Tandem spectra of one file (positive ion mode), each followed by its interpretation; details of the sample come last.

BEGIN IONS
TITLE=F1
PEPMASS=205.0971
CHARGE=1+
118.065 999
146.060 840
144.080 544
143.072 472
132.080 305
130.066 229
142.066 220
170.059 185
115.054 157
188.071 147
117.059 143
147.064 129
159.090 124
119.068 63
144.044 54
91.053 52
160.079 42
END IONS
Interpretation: C11H12N2O2, seen as [M+H]+. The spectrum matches Tryptophan, NC(Cc1c[nH]c2ccccc12)C(=O)O (MSI level 2). (Indoles and derivatives). RT 57 s.
Peaks:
188.071 C11H10NO2+ (NH3 lost)
170.059 C11H8NO+ (H2O + NH3 lost)
159.090 C10H11N2+ tryptophan immonium
146.060 C9H8NO+ (C2H5NO lost)
144.080 C10H10N+ (CH3NO2 lost)
143.072 C10H9N+•
142.066 C10H8N+ (CH5NO2 lost)
132.080 C9H10N+ (C2H3NO2 lost)
130.066 C9H8N+ indolylmethyl (quinolinium)
118.065 C8H8N+ (C3H5NO2 lost)
115.054 C9H7+ (C2H6N2O2 lost)
91.053 C7H7+

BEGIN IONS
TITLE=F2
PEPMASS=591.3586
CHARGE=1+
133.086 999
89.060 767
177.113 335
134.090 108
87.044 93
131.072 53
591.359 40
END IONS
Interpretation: Tentative: HO-PEG13-OH (C26H54O14, [M+H]+), OCCOCCOCCOCCOCCOCCOCCOCCOCCOCCOCCOCCOCCO, or a close isomer. RT 207 s.
Peaks:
591.359 C26H55O14+ (precursor)
177.113 C8H17O4+
133.086 C6H13O3+
89.060 C4H9O2+
87.044 C4H7O2+

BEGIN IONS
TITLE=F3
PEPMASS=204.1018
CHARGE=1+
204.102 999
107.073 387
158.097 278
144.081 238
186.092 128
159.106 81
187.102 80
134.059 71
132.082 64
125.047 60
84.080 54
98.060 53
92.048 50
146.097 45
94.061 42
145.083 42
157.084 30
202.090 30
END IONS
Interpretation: Ion formula C12H14NO2+; adduct and structure open. Confidence 0.92. RT 27 s.
Peaks:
204.102 C12H14NO2+ (precursor)
186.092 C12H12NO+ (H2O lost)
158.097 C11H12N+ (CH2O2 lost)
146.097 C10H12N+ (C2H2O2 lost)
144.081 C10H10N+ (C2H4O2 lost)
134.059 C8H8NO+ (C4H6O lost)
132.082 C9H10N+ (C3H4O2 lost)
125.047 C6H7NO2+•
107.073 C7H9N+•
98.060 C5H8NO+
92.048 C6H6N+
84.080 C5H10N+

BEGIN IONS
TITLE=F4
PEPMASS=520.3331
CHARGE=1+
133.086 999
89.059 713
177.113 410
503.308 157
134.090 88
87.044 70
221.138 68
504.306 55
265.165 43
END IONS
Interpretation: Level 2: undecaethylene glycol | C22H46O12 | [M+NH4]+ | OCCOCCOCCOCCOCCOCCOCCOCCOCCOCCOCCO. RT 196 s.
Peaks:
503.308 C22H47O12+ (NH3 lost)
221.138 C10H21O5+
177.113 C8H17O4+
133.086 C6H13O3+
89.059 C4H9O2+
87.044 C4H7O2+

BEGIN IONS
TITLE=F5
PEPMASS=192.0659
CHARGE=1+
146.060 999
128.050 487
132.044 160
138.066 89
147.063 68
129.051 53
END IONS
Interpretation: (2-oxo-2,3-dihydro-1H-indol-3-yl)acetic acid, C10H9NO3, [M+H]+, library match (level 2). SMILES O=C(O)CC1C(=O)Nc2ccccc21 Could also be 2-oxo-1,2,3,4-tetrahydroquinoline-4-carboxylic acid (O=C1CC(C(=O)O)c2ccccc2N1). (Organoheterocyclic compounds / Indoles and derivatives). RT 162 s.
Peaks:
146.060 C9H8NO+ (CH2O2 lost)
132.044 C8H6NO+ (C2H4O2 lost)
128.050 C9H6N+ (CH2O2 + H2O lost)

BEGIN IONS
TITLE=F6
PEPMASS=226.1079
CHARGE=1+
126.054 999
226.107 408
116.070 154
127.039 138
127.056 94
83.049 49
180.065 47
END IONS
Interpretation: Likely formula C11H15NO4 ([M+H]+, ion C11H16NO4+). Confidence 0.91. RT 53 s.
Peaks:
226.107 C11H16NO4+ (precursor)
180.065 C9H10NO3+ (C2H6O lost)
127.039 C6H7O3+ (C5H9NO lost)
126.054 C6H8NO2+
116.070 C5H10NO2+
83.049 C5H7O+
Possible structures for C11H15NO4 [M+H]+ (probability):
5-(3-hydroxy-2-methyl-4-oxo-1-pyridinyl)pentanoic acid, Cc1c(O)c(=O)ccn1CCCCC(=O)O: 22%
something else: 78%

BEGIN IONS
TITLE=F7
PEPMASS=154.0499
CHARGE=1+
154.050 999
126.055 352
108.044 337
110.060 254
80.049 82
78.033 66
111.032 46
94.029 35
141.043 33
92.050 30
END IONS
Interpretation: Likely formula C7H7NO3 ([M+H]+, ion C7H8NO3+). Class: Pyridines and derivatives. Confidence 0.98. RT 38 s.
Peaks:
154.050 C7H8NO3+ (precursor)
126.055 C6H8NO2+ (CO lost)
111.032 C5H5NO2+•
110.060 C6H8NO+ (CO2 lost)
108.044 C6H6NO+ (CH2O2 lost)
94.029 C5H4NO+ (C2H4O2 lost)
92.050 C6H6N+ (CH2O3 lost)
80.049 C5H6N+ (C2H2O3 lost)
78.033 C5H4N+ (C2H4O3 lost)
Possible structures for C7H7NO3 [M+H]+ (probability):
1-Methyl-6-oxo-1,6-dihydropyridine-3-carboxylic acid, Cn1cc(C(=O)O)ccc1=O: 18%
something else: 82%

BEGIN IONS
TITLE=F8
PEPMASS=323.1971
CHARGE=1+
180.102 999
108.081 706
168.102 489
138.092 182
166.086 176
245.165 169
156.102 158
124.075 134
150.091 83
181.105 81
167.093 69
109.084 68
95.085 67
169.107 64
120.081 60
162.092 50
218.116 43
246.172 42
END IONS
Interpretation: Best ion formula, uncertain: C17H27N2O4+. Confidence 0.64. RT 227 s.
Peaks:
245.165 C15H21N2O+ (C2H6O3 lost)
218.116 C13H16NO2+
180.102 C10H14NO2+
168.102 C9H14NO2+
166.086 C9H12NO2+
162.092 C10H12NO+
156.102 C8H14NO2+
150.091 C9H12NO+
138.092 C8H12NO+
124.075 C7H10NO+
120.081 C8H10N+
108.081 C7H10N+
95.085 C7H11+

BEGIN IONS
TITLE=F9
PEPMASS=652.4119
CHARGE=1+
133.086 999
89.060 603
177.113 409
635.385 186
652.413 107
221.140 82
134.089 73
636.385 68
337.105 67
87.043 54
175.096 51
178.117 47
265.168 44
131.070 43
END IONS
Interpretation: Level 3: C28H58O15 | [M+NH4]+ | HO-PEG14-OH or isomer | OCCOCCOCCOCCOCCOCCOCCOCCOCCOCCOCCOCCOCCOCCO. RT 212 s.
Peaks:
652.413 C28H62NO15+ (precursor)
177.113 C8H17O4+
175.096 C8H15O4+
133.086 C6H13O3+
131.070 C6H11O3+
89.060 C4H9O2+
87.043 C4H7O2+

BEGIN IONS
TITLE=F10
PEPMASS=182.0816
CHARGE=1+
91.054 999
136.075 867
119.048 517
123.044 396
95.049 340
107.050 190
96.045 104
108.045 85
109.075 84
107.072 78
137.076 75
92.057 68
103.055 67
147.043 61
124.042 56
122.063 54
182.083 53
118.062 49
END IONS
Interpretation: Level 3: C9H11NO3 | [M+H]+ | Tyrosine or isomer | NC(Cc1ccc(O)cc1)C(=O)O The spectrum does not separate it from 3-Hydroxyphenylalanine (NC(Cc1cccc(O)c1)C(=O)O). (Organic acids and derivatives / Carboxylic acids and derivatives). RT 16 s.
Peaks:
182.083 C9H12NO3+ (precursor)
136.075 C8H10NO+ (CH2O2 lost)
123.044 C7H7O2+ (C2H5NO lost)
119.048 C8H7O+ (CH5NO2 lost)
107.050 C7H7O+ (C2H5NO2 lost)
95.049 C6H7O+ (C3H5NO2 lost)
91.054 C7H7+ (C2H5NO3 lost)

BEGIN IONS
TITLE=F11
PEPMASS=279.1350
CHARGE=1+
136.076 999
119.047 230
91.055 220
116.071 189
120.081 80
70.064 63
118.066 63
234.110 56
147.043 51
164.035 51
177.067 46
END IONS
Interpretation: Level 3: C14H18N2O4 | [M+H]+ | tyrosyl-proline or isomer | C1(C(=O)O)CCCN1C(=O)C(N)Cc1ccc(O)cc1. Compound class: Organic acids and derivatives / Carboxylic acids and derivatives. RT 45 s.
Peaks:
147.043 C9H7O2+
136.076 C8H10NO+
118.066 C8H8N+
116.071 C5H10NO2+
91.055 C7H7+
70.064 C4H8N+

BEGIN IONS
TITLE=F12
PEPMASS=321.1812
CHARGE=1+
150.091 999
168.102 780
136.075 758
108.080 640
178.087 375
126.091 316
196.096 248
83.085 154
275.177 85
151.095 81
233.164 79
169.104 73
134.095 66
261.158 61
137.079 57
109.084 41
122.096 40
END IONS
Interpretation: Likely formula C17H24N2O4 ([M+H]+, ion C17H25N2O4+). Confidence 0.90. RT 239 s.
Peaks:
275.177 C16H23N2O2+ (CH2O2 lost)
261.158 C15H21N2O2+ (C2H4O2 lost)
233.164 C14H21N2O+ (C3H4O3 lost)
196.096 C10H14NO3+
178.087 C10H12NO2+
168.102 C9H14NO2+
150.091 C9H12NO+
136.075 C8H10NO+
134.095 C9H12N+
126.091 C7H12NO+
122.096 C8H12N+
108.080 C7H10N+
83.085 C6H11+

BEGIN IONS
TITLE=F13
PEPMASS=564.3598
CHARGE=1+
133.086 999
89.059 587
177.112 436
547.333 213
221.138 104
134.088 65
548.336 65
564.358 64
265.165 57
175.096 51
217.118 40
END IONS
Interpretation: Neutral formula C24H50O13 ([M+NH4]+); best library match dodecaethylene glycol, SMILES OCCOCCOCCOCCOCCOCCOCCOCCOCCOCCOCCOCCO. Belongs to Organic oxygen compounds / Organooxygen compounds. RT 201 s.
Peaks:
564.358 C24H54NO13+ (precursor)
547.333 C24H51O13+ (NH3 lost)
265.165 C12H25O6+
221.138 C10H21O5+
177.112 C8H17O4+
175.096 C8H15O4+
133.086 C6H13O3+
89.059 C4H9O2+

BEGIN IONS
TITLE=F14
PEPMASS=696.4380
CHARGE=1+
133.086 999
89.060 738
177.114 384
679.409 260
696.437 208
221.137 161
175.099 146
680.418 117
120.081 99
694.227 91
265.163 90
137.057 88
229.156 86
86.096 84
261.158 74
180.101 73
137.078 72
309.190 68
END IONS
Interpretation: Ion formula C30H66NO16+; adduct and structure open. Class: Organooxygen compounds. Confidence 0.99. RT 218 s.
Peaks:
696.437 C30H66NO16+ (precursor)
679.409 C30H63O16+ (NH3 lost)
309.190 C14H29O7+
265.163 C12H25O6+
221.137 C10H21O5+
180.101 C10H14NO2+
177.114 C11H15NO+•
175.099 C11H13NO+•
133.086 C6H13O3+
89.060 C4H9O2+

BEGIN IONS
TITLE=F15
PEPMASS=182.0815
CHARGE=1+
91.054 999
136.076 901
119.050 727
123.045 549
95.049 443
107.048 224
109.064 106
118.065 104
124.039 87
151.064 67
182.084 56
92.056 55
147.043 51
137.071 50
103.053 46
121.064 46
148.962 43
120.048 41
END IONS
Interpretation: [M+H]+ of Tyrosine (C9H11NO3); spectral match. NC(Cc1ccc(O)cc1)C(=O)O The spectrum does not separate it from 3-Hydroxyphenylalanine (NC(Cc1cccc(O)c1)C(=O)O). (Carboxylic acids and derivatives). RT 18 s.
Peaks:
147.043 C9H7O2+ (H2O + NH3 lost)
136.076 C8H10NO+ (CH2O2 lost)
123.045 C7H7O2+ (C2H5NO lost)
121.064 C8H9O+ (CH3NO2 lost)
119.050 C8H7O+ (CH5NO2 lost)
118.065 C8H8N+ (CH2O2 + H2O lost)
109.064 C7H9O+ (C2H3NO2 lost)
107.048 C7H7O+ (C2H5NO2 lost)
103.053 C8H7+ (CH5NO3 lost)
95.049 C6H7O+ (C3H5NO2 lost)
91.054 C7H7+ (C2H5NO3 lost)

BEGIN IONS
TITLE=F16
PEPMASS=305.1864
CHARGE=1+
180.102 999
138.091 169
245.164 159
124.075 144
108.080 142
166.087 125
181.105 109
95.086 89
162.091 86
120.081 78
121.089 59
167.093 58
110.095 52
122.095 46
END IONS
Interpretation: Ion formula C17H25N2O3+; adduct and structure open. Confidence 0.98. RT 223 s.
Peaks:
245.164 C15H21N2O+ (C2H4O2 lost)
180.102 C10H14NO2+
166.087 C9H12NO2+
162.091 C10H12NO+
138.091 C8H12NO+
124.075 C7H10NO+
120.081 C8H10N+
108.080 C7H10N+
95.086 C7H11+

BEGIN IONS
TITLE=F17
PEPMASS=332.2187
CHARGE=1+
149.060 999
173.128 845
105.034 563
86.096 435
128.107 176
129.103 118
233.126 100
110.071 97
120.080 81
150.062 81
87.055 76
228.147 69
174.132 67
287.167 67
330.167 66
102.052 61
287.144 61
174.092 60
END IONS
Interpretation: Likely formula C15H29N3O5 ([M+H]+, ion C15H30N3O5+). Confidence 0.95. RT 188 s.
Peaks:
174.092 C11H12NO+
173.128 C8H17N2O2+
149.060 C9H9O2+
129.103 C6H13N2O+
128.107 C7H14NO+
120.080 C8H10N+
110.071 C5H8N3+
105.034 C7H5O+
87.055 C3H7N2O+
86.096 C5H12N+
Possible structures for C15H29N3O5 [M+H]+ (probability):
Ser-Leu-Leu, CC(C)CC(NC(=O)C(CC(C)C)NC(=O)C(N)CO)C(=O)O: 15%
Ser-Ile-Leu, CCC(C)C(NC(=O)C(N)CO)C(=O)NC(CC(C)C)C(=O)O: 5%
Ser-Leu-Ile, CCC(C)C(NC(=O)C(CC(C)C)NC(=O)C(N)CO)C(=O)O: 4%
Ser-Ile-Ile, CCC(C)C(NC(=O)C(NC(=O)C(N)CO)C(C)CC)C(=O)O: 4%
something else: 72%

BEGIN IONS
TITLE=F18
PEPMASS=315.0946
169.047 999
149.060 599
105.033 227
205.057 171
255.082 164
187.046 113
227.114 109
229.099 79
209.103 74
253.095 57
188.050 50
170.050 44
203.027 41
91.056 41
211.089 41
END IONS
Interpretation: Not annotated. RT 55 s.

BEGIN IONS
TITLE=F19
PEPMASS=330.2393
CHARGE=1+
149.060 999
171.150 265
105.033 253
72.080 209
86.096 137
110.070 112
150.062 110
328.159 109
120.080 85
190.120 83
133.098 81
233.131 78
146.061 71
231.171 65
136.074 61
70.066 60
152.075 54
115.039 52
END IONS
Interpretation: Likely formula C16H31N3O4 ([M+H]+, ion C16H32N3O4+). Confidence 0.91. RT 178 s.
Peaks:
231.171 C11H23N2O3+ (C5H9NO lost)
149.060 C9H9O2+
146.061 C9H8NO+
136.074 C8H10NO+
120.080 C8H10N+
115.039 C5H7O3+
105.033 C7H5O+
86.096 C5H12N+
72.080 C4H10N+
70.066 C4H8N+
Possible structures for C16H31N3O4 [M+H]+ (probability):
Val-Val-Ile, CCC(C)C(NC(=O)C(NC(=O)C(N)C(C)C)C(C)C)C(=O)O: 7%
Val-Val-Leu, CC(C)CC(NC(=O)C(NC(=O)C(N)C(C)C)C(C)C)C(=O)O: 5%
something else: 88%

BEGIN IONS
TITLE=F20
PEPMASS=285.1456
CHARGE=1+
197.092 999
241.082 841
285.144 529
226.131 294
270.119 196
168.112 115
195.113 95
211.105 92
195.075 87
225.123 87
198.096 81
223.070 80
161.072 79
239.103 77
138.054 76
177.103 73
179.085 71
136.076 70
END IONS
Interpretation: C13H20N2O5, seen as [M+H]+; assigned to Palythene, CC=CNC1=C(OC)C(=NCC(=O)O)CC(O)(CO)C1. Confidence 0.92. RT 31 s.
Peaks:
285.144 C13H21N2O5+ (precursor)
270.119 C12H18N2O5+•
241.082 C10H13N2O5+ (C3H8 lost)
239.103 C11H15N2O4+ (C2H6O lost)
226.131 C11H18N2O3+•
225.123 C11H17N2O3+ (C2H4O2 lost)
223.070 C10H11N2O4+ (C3H10O lost)
197.092 C9H13N2O3+ (C4H8O2 lost)
195.113 C10H15N2O2+ (C3H6O3 lost)
195.075 C9H11N2O3+ (C4H10O2 lost)
177.103 C10H13N2O+
138.054 C7H8NO2+
136.076 C8H10NO+
Possible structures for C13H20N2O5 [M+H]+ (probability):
Palythene, CC=CNC1=C(OC)C(=NCC(=O)O)CC(O)(CO)C1: 92%
something else: 8%

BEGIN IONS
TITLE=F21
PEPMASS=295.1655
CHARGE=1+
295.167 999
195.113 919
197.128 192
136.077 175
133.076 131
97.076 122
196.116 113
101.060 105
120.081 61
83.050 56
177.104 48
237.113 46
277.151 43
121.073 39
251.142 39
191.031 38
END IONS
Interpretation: Ion formula C15H23N2O4+; adduct and structure open. Confidence 0.99. RT 145 s.
Peaks:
295.167 C15H23N2O4+ (precursor)
237.113 C13H17O4+ (C2H6N2 lost)
197.128 C10H17N2O2+ (C5H6O2 lost)
195.113 C10H15N2O2+
133.076 C8H9N2+
120.081 C8H10N+
101.060 C5H9O2+
97.076 C5H9N2+
83.050 C5H7O+

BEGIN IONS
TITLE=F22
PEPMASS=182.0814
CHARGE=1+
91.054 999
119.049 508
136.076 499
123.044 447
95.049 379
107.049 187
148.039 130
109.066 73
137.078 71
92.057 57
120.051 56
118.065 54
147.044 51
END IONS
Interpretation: C9H11NO3, seen as [M+H]+. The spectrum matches Tyrosine, NC(Cc1ccc(O)cc1)C(=O)O (MSI level 2). Compound class: Organic acids and derivatives > Carboxylic acids and derivatives. RT 22 s.
Peaks:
147.044 C9H7O2+ (H2O + NH3 lost)
136.076 C8H10NO+ tyrosine immonium
123.044 C7H7O2+ (C2H5NO lost)
119.049 C8H7O+ (CH5NO2 lost)
118.065 C8H8N+ (CH2O2 + H2O lost)
107.049 C7H7O+ hydroxybenzyl
95.049 C6H7O+ (C3H5NO2 lost)
91.054 C7H7+ benzyl/tropylium

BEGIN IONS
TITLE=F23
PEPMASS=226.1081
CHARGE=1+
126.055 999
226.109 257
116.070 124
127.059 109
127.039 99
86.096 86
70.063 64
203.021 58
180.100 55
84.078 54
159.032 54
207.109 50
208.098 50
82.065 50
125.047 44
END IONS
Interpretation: Likely formula C11H15NO4 ([M+H]+, ion C11H16NO4+). Confidence 0.91. RT 52 s.
Peaks:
226.109 C11H16NO4+ (precursor)
208.098 C11H14NO3+ (H2O lost)
180.100 C10H14NO2+ (CH2O2 lost)
127.039 C6H7O3+ (C5H9NO lost)
126.055 C6H8NO2+
116.070 C5H10NO2+
86.096 C5H12N+
82.065 C5H8N+
Possible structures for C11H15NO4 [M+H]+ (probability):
5-(3-hydroxy-2-methyl-4-oxo-1-pyridinyl)pentanoic acid, Cc1c(O)c(=O)ccn1CCCCC(=O)O: 22%
something else: 78%

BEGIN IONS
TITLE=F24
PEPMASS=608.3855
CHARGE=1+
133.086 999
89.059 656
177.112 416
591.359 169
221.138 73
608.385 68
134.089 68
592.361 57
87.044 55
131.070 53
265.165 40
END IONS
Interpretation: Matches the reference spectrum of HO-PEG13-OH. Formula C26H54O14, ion [M+NH4]+, structure O(CCOCCOCCOCCO)CCOCCOCCOCCOCCOCCOCCOCCOCCO. RT 207 s.
Peaks:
608.385 C26H58NO14+ (precursor)
265.165 C12H25O6+
221.138 C10H21O5+
177.112 C8H17O4+
133.086 C6H13O3+
89.059 C4H9O2+
87.044 C4H7O2+

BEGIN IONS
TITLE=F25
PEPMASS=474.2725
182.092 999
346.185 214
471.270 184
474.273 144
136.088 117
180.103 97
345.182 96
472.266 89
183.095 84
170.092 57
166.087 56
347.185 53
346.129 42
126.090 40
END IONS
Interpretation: Not annotated. RT 236 s.

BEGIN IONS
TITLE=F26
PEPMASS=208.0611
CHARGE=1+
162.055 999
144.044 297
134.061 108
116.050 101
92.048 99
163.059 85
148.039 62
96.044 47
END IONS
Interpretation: Likely formula C10H9NO4 ([M+H]+, ion C10H10NO4+). Class: Indoles and derivatives. Confidence 1.00. RT 110 s.
Peaks:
162.055 C9H8NO2+ (CH2O2 lost)
148.039 C8H6NO2+ (C2H4O2 lost)
144.044 C9H6NO+ (CH2O2 + H2O lost)
134.061 C8H8NO+ (C2H2O3 lost)
116.050 C8H6N+ (C2H4O4 lost)
96.044 C5H6NO+
92.048 C6H6N+
Possible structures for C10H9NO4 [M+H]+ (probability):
2-(7-hydroxy-2-oxo-1,3-dihydroindol-3-yl)acetic acid, O=C(O)CC1C(=O)Nc2c(O)cccc21: 14%
2-(6-hydroxy-2-oxo-1,3-dihydroindol-3-yl)acetic acid, O=C(O)CC1C(=O)Nc2cc(O)ccc21: 5%
2-(5-hydroxy-2-oxo-1,3-dihydroindol-3-yl)acetic acid, O=C(O)CC1C(=O)Nc2ccc(O)cc21 (in silico): 3%
something else: 78%

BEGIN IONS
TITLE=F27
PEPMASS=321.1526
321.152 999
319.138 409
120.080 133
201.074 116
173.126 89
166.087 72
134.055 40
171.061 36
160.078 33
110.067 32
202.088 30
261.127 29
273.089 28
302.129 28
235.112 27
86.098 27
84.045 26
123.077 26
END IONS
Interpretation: No confident match or formula. RT 31 s.

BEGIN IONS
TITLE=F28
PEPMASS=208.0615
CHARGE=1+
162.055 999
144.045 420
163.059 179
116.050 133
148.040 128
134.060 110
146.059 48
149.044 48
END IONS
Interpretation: Likely formula C10H9NO4 ([M+H]+, ion C10H10NO4+). Class: Indoles and derivatives. Confidence 0.99. RT 47 s.
Peaks:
162.055 C9H8NO2+ (CH2O2 lost)
148.040 C8H6NO2+ (C2H4O2 lost)
144.045 C9H6NO+ (CH2O2 + H2O lost)
134.060 C8H8NO+ (C2H2O3 lost)
116.050 C8H6N+ (C2H4O4 lost)
Possible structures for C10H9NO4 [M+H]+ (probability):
2-(7-hydroxy-2-oxo-1,3-dihydroindol-3-yl)acetic acid, O=C(O)CC1C(=O)Nc2c(O)cccc21: 14%
2-(6-hydroxy-2-oxo-1,3-dihydroindol-3-yl)acetic acid, O=C(O)CC1C(=O)Nc2cc(O)ccc21: 5%
2-(5-hydroxy-2-oxo-1,3-dihydroindol-3-yl)acetic acid, O=C(O)CC1C(=O)Nc2ccc(O)cc21 (in silico): 3%
something else: 78%

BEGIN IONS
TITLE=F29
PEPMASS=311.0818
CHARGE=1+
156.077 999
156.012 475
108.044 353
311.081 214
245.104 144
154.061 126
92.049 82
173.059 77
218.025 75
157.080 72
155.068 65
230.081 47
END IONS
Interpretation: Ion formula C12H15N4O4S+; adduct and structure open. Class: Benzene and substituted derivatives. Confidence 1.00. RT 234 s.
Peaks:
311.081 C12H15N4O4S+ (precursor)
245.104 C12H13N4O2+ (H2O2S lost)
156.077 C6H10N3O2+
156.012 C6H6NO2S+
154.061 C6H8N3O2+
108.044 C6H6NO+
92.049 C6H6N+

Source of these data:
Species: Homo sapiens
Instrument: maXis
Preparation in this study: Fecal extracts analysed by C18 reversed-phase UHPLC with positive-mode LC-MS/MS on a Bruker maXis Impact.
Run details: material: feces; treatment: baseline before ketone supplementation; method: C18 RP-UHPLC, positive mode, Bruker maXis Impact; time: baseline
Dataset: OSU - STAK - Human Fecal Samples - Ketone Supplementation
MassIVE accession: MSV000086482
